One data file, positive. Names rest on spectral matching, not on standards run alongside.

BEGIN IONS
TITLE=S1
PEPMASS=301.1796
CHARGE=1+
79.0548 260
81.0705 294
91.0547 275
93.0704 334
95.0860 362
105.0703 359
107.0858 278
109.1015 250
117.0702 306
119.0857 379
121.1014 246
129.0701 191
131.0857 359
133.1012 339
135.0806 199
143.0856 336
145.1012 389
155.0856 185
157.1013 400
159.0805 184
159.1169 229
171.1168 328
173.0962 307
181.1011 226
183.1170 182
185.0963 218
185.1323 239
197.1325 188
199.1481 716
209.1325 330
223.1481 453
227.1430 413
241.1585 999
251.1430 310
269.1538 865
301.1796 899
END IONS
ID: Fragment formulas: 269.1538 C18H21O2+, 241.1585 C17H21O+. The ion is C19H25O3+. Estimated probability 1.00. Observed at 625 s.

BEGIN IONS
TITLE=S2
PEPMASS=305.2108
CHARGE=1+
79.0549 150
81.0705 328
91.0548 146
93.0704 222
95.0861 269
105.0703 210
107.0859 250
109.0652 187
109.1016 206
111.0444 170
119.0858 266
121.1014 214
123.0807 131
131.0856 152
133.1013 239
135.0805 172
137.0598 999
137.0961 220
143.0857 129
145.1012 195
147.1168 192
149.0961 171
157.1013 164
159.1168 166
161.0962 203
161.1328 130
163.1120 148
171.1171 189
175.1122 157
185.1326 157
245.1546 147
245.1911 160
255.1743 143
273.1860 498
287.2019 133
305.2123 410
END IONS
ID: Fragments: 273.1860 C18H25O2+, 137.0598 C8H9O2+. The ion is C19H29O3+. Estimated probability 1.00. Observed at 625 s.

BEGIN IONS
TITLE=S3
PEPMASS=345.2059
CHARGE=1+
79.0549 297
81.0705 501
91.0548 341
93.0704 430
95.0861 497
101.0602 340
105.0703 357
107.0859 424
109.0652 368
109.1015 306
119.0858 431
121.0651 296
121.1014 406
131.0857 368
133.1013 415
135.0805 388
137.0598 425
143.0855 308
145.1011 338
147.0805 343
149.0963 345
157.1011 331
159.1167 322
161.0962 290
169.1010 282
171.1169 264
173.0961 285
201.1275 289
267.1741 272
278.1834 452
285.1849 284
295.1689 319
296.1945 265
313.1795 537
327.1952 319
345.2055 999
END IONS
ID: Fragment formulas: 313.1795 C20H25O3+, 137.0598 C8H9O2+, 119.0858 C9H11+, 95.0861 C7H11+, 93.0704 C7H9+, 81.0705 C6H9+. The ion is C21H29O4+. Estimated probability 0.99. Observed at 605 s.

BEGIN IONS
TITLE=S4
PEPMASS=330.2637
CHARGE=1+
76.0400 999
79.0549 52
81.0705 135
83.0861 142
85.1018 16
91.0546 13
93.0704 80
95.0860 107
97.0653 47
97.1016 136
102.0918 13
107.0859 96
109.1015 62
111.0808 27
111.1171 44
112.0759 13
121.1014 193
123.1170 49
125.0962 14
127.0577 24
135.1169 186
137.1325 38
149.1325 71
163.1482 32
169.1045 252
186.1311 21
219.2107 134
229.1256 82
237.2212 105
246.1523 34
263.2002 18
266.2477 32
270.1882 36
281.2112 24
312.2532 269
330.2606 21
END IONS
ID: 3-hydroxyhexadecanoyl glycine, C18H35NO4, [M+H]+, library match (level 2). SMILES C(CCCCCCCCCC)CCC(O)CC(=O)NCC(=O)O Chain isomers are possible. Compound class: Organic acids and derivatives / Carboxylic acids and derivatives. Observed at 621 s.

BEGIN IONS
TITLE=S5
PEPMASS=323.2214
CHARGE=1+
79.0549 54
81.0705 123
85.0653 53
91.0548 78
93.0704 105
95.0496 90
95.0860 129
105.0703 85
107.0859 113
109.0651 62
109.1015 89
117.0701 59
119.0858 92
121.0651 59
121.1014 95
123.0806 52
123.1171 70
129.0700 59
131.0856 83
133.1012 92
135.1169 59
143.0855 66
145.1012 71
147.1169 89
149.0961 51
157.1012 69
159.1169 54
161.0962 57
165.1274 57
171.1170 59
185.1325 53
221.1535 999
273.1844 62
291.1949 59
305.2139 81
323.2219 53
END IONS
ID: Main product ions: 221.1535 C14H21O2+, 95.0860 C7H11+. C19H31O4+; most likely C19H30O4 as [M+H]+. No structure assigned. Estimated probability 0.83. Observed at 615 s.

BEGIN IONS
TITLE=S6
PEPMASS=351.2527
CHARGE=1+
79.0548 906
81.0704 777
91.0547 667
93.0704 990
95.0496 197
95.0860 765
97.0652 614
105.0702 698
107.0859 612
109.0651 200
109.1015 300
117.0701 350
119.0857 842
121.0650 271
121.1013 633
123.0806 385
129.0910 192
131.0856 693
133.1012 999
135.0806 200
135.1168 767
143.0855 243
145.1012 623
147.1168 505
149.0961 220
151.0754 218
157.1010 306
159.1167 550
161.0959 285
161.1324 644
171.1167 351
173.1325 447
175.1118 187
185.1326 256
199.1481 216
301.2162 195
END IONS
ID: Peaks explained: 135.1168 C10H15+, 119.0857 C9H11+, 95.0860 C7H11+, 93.0704 C7H9+, 81.0704 C6H9+, 79.0548 C6H7+. C21H35O4+; most likely C21H34O4 as [M+H]+. No structure assigned. Estimated probability 0.94. Observed at 609 s.

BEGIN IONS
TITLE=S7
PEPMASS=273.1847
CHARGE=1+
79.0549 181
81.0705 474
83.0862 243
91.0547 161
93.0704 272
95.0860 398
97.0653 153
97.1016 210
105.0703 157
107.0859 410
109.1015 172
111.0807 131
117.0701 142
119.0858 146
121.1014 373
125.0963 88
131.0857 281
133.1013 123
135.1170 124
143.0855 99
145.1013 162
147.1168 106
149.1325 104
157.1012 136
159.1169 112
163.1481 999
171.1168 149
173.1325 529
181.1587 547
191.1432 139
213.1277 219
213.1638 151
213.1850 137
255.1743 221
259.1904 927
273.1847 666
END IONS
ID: Fragment formulas: 181.1587 C12H21O+, 173.1325 C13H17+, 163.1481 C12H19+, 81.0705 C6H9+. The ion is C18H25O2+. Estimated probability 1.00. Observed at 634 s.

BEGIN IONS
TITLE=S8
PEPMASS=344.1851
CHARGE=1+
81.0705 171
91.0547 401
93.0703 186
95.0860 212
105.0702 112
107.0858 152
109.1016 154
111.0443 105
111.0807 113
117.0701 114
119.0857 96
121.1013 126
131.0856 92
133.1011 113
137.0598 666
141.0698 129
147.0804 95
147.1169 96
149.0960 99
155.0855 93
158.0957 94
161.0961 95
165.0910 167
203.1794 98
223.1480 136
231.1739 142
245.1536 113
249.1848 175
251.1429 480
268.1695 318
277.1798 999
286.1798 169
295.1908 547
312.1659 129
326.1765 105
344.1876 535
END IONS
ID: Assigned ions: 277.1798 C17H25O3+, 251.1429 C18H19O+, 137.0598 C8H9O2+. The ion is C20H26NO4+. Estimated probability 0.98. Observed at 609 s.

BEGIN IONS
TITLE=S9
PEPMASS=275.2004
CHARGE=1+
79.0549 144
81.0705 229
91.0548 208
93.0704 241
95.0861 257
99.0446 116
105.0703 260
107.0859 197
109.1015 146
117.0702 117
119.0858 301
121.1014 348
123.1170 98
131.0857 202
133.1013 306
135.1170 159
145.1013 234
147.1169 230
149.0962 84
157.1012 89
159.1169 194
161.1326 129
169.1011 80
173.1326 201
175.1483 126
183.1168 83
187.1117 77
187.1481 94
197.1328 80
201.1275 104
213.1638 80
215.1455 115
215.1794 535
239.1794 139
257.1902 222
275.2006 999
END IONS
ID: Main product ions: 215.1794 C16H23+, 119.0858 C9H11+, 105.0703 C8H9+, 95.0861 C7H11+. The ion is C18H27O2+. Estimated probability 1.00. Observed at 633 s.

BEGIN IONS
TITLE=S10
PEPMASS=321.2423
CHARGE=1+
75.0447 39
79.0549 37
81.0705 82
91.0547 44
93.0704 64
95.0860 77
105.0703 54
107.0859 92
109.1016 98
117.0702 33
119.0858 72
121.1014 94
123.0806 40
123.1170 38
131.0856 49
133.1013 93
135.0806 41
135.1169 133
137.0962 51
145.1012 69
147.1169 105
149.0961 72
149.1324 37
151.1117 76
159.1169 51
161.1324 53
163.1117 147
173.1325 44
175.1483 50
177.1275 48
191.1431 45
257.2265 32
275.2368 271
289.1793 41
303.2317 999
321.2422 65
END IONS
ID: Main product ions: 303.2317 C20H31O2+, 275.2368 C19H31O+. C20H33O3+; most likely C20H32O3 as [M+H]+. No structure assigned. Estimated probability 0.90. Observed at 621 s.
Structure candidates for C20H32O3 [M+H]+, most likely first: 12,15-Epoxy-13,14-dimethyloctadeca-12,14,16-trienoic acid, CC=Cc1oc(CCCCCCCCCCC(=O)O)c(C)c1C, p=0.35 | 6-Oxocativic acid, CC1=CC(=O)C2C(C)(C)CCCC2(C)C1CCC(C)CC(=O)O, p=0.06 | other, p=0.59

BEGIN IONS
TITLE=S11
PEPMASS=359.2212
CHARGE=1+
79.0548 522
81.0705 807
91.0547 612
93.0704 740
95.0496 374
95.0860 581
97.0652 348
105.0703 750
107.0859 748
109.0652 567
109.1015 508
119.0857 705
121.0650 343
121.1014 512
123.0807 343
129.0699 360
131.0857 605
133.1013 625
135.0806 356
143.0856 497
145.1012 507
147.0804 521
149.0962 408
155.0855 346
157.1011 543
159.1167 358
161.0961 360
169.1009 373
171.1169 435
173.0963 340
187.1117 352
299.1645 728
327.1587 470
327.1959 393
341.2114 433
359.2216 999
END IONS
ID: Fragments: 107.0859 C8H11+, 105.0703 C8H9+, 93.0704 C7H9+, 81.0705 C6H9+. C22H31O4+; most likely C22H30O4 as [M+H]+. No structure assigned. Estimated probability 0.94. Observed at 609 s.
Structure candidates for C22H30O4 [M+H]+, most likely first: Canrenoic acid, CC12CCC(=O)C=C1C=CC1C2CCC2(C)C1CCC2(O)CCC(=O)O, p=0.24 | 13-epi-13-J4-NeuroP, CCC1C(=O)C=CC1C=CC(O)CC=CCC=CCC=CCCC(=O)O, p=0.04 | other, p=0.72

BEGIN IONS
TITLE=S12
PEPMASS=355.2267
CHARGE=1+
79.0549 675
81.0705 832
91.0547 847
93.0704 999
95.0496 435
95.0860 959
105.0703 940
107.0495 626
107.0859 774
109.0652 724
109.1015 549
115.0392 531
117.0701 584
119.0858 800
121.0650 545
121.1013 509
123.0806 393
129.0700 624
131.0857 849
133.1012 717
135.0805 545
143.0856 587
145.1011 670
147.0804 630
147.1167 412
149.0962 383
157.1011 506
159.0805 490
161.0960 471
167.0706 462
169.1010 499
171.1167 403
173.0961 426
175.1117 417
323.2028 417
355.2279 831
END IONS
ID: Fragment formulas: 119.0858 C9H11+, 105.0703 C8H9+, 95.0860 C7H11+, 93.0704 C7H9+, 91.0547 C7H7+, 81.0705 C6H9+. The ion is C23H31O3+. Estimated probability 1.00. Observed at 604 s.

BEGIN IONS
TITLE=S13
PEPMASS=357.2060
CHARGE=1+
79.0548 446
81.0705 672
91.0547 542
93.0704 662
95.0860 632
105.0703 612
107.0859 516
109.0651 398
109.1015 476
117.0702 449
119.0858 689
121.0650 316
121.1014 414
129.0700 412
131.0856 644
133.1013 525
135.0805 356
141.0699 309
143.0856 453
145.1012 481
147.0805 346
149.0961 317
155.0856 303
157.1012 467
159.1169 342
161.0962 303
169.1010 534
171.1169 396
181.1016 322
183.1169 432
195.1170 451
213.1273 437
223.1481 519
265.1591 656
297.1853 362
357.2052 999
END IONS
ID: Assigned ions: 119.0858 C9H11+, 81.0705 C6H9+. The ion is C22H29O4+. Likely class: Prenol lipids. Estimated probability 1.00. Observed at 603 s.

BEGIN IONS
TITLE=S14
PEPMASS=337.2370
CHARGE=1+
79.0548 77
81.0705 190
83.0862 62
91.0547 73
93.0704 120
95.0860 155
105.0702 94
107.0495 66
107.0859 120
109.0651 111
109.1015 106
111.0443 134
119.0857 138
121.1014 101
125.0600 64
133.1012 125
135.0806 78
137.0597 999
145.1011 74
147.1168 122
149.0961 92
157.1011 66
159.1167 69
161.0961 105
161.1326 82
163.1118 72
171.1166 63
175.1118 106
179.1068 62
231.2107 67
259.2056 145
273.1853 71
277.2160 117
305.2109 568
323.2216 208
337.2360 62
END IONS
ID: Assigned ions: 305.2109 C19H29O3+, 137.0597 C8H9O2+. The ion is C20H33O4+. Estimated probability 1.00. Observed at 624 s.

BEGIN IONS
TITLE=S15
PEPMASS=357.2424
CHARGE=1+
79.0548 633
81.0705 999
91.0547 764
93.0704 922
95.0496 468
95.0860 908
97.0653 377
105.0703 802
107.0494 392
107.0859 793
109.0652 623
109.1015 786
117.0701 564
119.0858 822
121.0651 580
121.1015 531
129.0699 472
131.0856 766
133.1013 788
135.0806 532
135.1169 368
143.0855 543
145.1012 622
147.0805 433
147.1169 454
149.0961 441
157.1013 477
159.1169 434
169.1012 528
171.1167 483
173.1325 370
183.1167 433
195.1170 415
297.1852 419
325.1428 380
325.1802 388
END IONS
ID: Main product ions: 95.0860 C7H11+, 93.0704 C7H9+, 81.0705 C6H9+. The ion is C23H33O3+. Estimated probability 1.00. Observed at 621 s.

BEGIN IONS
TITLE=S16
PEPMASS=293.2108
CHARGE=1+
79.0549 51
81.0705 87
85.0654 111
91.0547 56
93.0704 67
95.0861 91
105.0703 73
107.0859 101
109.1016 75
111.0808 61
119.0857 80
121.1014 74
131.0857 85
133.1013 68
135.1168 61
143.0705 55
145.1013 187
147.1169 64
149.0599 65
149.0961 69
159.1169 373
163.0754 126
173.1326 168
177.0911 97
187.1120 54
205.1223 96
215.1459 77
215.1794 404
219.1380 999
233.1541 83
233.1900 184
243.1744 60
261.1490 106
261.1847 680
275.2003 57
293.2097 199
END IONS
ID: Main product ions: 261.1847 C17H25O2+, 219.1380 C14H19O2+. The ion is C18H29O3+. Estimated probability 1.00. Observed at 626 s.

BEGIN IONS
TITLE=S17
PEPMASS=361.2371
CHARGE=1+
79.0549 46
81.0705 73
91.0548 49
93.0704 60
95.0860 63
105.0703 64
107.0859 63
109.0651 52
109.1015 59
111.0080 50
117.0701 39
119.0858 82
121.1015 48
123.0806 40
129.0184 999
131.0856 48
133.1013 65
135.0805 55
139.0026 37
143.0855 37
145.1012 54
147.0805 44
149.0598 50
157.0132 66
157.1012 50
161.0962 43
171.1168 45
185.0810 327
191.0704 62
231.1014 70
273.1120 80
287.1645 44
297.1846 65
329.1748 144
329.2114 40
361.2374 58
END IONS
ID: Fragments: 297.1846 C20H25O2+, 231.1014 C14H15O3+, 185.0810 C9H13O4+, 129.0184 C5H5O4+, 119.0858 C9H11+, 81.0705 C6H9+. The ion is C22H33O4+. Estimated probability 0.99. Observed at 626 s.

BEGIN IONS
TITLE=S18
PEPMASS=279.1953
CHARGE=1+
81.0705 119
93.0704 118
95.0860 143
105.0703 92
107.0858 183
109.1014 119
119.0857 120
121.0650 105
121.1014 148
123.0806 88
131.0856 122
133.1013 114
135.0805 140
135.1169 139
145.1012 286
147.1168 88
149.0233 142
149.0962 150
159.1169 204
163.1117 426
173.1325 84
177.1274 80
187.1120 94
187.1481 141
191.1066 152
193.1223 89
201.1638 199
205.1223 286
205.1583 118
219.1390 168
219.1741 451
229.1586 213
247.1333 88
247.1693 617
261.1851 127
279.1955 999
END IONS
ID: Peaks explained: 247.1693 C16H23O2+, 229.1586 C16H21O+, 219.1741 C15H23O+, 205.1223 C13H17O2+, 163.1117 C11H15O+, 159.1169 C12H15+. The ion is C17H27O3+. Estimated probability 1.00. Observed at 605 s.

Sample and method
Source given for the study: environmental samples
Acquired on: Q Exactive
Preparation in this study: Seawater organic matter extracted (PPL solid phase extraction); LC-MS/MS on Q Exactive, positive mode, DDA versus IODA acquisition.
Method: IODA acquisition, positive mode
Material: seawater dissolved organic matter
Title: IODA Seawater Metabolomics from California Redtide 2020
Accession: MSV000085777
